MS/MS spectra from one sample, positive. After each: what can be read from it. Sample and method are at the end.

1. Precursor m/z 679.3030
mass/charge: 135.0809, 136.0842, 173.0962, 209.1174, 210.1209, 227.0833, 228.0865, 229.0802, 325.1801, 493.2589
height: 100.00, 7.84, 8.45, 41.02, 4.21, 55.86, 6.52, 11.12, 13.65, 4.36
Ion C39H48ClO8+, likely [M+H]+ of C39H47ClO8; structure open. Class: Benzene and substituted derivatives. Observed at 763 s.
Peak assignments: 135.0809 C9H11O+ | 173.0962 C12H13O+ | 209.1174 C12H17O3+ | 227.0833 C12H16ClO2+ | 229.0802 C15H14Cl+
Chance of each structure for C39H47ClO8 [M+H]+: CC(C)(c1ccc(OCC(O)CO)cc1)c1ccc(OCC(O)COc2ccc(C(C)(C)c3ccc(OCC(O)CCl)cc3)cc2)cc1 (in silico), p=0.22 | other, p=0.78

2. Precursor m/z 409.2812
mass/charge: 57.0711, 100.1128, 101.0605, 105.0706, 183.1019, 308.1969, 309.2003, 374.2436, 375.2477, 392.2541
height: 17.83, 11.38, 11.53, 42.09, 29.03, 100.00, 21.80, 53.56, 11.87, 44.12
C21H37N4O4+ fits the precursor and fragments; [M+H]+ of C21H36N4O4. Structure not assigned. Observed at 757 s.
Peak assignments: 57.0711 C4H9+ | 100.1128 C6H14N+ | 101.0605 C5H9O2+ | 105.0706 C8H9+ | 183.1019 C10H15O3+ | 308.1969 C16H26N3O3+ | 374.2436 C21H32N3O3+ | 392.2541 C21H34N3O4+

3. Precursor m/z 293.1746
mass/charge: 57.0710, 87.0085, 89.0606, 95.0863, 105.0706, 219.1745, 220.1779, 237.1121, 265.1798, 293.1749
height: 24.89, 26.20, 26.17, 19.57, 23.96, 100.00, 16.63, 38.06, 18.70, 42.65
Ion C17H25O4+, likely [M+H]+ of C17H24O4; structure open. Observed at 760 s.
Peak assignments: 57.0710 C4H9+ | 87.0085 C3H3O3+ | 95.0863 C7H11+ | 105.0706 C8H9+ | 219.1745 C15H23O+ | 237.1121 C13H17O4+ | 265.1798 C16H25O3+ | 293.1749 C17H25O4+ precursor

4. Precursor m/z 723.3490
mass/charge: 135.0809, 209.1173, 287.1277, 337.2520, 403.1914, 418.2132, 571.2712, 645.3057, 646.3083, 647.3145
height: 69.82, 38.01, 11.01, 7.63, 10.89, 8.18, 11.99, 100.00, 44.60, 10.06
Unknown. Observed at 760 s.

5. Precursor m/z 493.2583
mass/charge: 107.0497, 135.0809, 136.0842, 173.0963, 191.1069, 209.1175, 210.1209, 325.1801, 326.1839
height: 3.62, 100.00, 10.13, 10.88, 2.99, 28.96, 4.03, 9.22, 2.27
Ion C30H37O6+, likely [M+H]+ of C30H36O6; structure open. Class: Benzene and substituted derivatives. Observed at 763 s.
Peak assignments: 135.0809 C9H11O+ | 173.0963 C12H13O+ | 209.1175 C12H17O3+ | 325.1801 C21H25O3+
Chance of each structure for C30H36O6 [M+H]+: C=C(C)c1ccc(OCC(O)COc2ccc(C(C)(C)c3ccc(OCC(O)CO)cc3)cc2)cc1 (in silico), p=0.18 | other, p=0.82

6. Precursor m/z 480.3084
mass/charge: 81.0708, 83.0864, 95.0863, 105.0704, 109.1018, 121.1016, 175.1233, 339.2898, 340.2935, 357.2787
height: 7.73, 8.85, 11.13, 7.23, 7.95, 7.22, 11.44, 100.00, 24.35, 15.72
LPE 18:1, C23H46NO7P, [M+H]+; lysophosphatidylethanolamine by its class-specific fragments. Observed at 762 s.
Peak assignments: 81.0708 C6H9+ | 83.0864 C6H11+ | 95.0863 C7H11+ | 105.0704 C8H9+ | 109.1018 C8H13+ | 121.1016 C9H13+ | 339.2898 C21H39O3+

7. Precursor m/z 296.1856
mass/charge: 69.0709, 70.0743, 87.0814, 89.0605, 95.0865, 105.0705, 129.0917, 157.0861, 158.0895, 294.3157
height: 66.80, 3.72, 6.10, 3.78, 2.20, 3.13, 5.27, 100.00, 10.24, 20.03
Ion C16H26NO4+, likely [M+NH4]+ of C16H22O4; structure open. Observed at 760 s.
Peak assignments: 69.0709 C5H9+ | 87.0814 C5H11O+ | 129.0917 C7H13O2+ | 157.0861 C8H13O3+

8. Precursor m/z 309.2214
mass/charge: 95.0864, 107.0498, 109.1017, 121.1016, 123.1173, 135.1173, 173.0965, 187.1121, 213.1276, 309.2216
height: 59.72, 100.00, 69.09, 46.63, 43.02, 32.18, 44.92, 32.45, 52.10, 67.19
Ion formula C22H29O+; adduct and structure open. Observed at 747 s.
Peak assignments: 95.0864 C7H11+ | 107.0498 C7H7O+ | 109.1017 C8H13+ | 121.1016 C9H13+ | 123.1173 C9H15+ | 135.1173 C10H15+ | 173.0965 C12H13O+ | 187.1121 C13H15O+ | 213.1276 C15H17O+ | 309.2216 C22H29O+ precursor

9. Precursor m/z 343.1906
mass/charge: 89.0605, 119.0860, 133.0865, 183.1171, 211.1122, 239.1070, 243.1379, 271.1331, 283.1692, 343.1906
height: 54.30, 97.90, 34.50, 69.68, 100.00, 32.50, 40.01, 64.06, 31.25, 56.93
Ion formula C21H27O4+; adduct and structure open. Observed at 756 s.
Peak assignments: 119.0860 C9H11+ | 183.1171 C14H15+ | 211.1122 C15H15O+ | 239.1070 C16H15O2+ | 243.1379 C16H19O2+ | 271.1331 C17H19O3+ | 283.1692 C19H23O2+ | 343.1906 C21H27O4+ precursor

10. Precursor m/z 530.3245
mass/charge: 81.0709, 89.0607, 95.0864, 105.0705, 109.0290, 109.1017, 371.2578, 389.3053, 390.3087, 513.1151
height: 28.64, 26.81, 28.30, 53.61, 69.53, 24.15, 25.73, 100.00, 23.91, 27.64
Level 3: LPE 22:4 | C27H48NO7P | [M+H]+. Observed at 760 s.
Peak assignments: 81.0709 C6H9+ | 95.0864 C7H11+ | 105.0705 C8H9+ | 109.0290 C6H5O2+ | 109.1017 C8H13+ | 389.3053 C25H41O3+

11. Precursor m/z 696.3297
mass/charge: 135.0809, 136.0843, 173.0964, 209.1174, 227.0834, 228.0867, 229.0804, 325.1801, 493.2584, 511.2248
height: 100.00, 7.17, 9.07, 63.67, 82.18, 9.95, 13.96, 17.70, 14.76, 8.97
Ion C39H51ClNO8+, likely [M+NH4]+ of C39H47ClO8; structure open. Class: Benzene and substituted derivatives. Observed at 762 s.
Peak assignments: 135.0809 C9H11O+ | 173.0964 C12H13O+ | 209.1174 C12H17O3+ | 227.0834 C12H16ClO2+ | 511.2248 C30H36ClO5+
Chance of each structure for C39H47ClO8 [M+NH4]+: CC(C)(c1ccc(OCC(O)CO)cc1)c1ccc(OCC(O)COc2ccc(C(C)(C)c3ccc(OCC(O)CCl)cc3)cc2)cc1 (in silico), p=0.21 | other, p=0.79

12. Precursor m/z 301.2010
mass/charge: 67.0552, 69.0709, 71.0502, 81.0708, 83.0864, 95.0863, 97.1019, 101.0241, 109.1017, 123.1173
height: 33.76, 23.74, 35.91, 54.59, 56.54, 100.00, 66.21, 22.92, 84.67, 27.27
Level 4: C16H29O5+. Observed at 751 s.
Peak assignments: 67.0552 C5H7+ | 69.0709 C5H9+ | 71.0502 C4H7O+ | 81.0708 C6H9+ | 83.0864 C6H11+ | 95.0863 C7H11+ | 97.1019 C7H13+ | 101.0241 C4H5O3+ | 109.1017 C8H13+ | 123.1173 C9H15+

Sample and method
Source: Fusarium fujikuroi
MS platform: Q Exactive
Treatment: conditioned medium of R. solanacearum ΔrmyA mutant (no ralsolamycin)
Material: culture extract
Medium: high-nitrogen ICI medium (60 mM NH4NO3)
Dataset: Fusarium
Tags: Co-Culture 10% ICI 100% ICI
Repository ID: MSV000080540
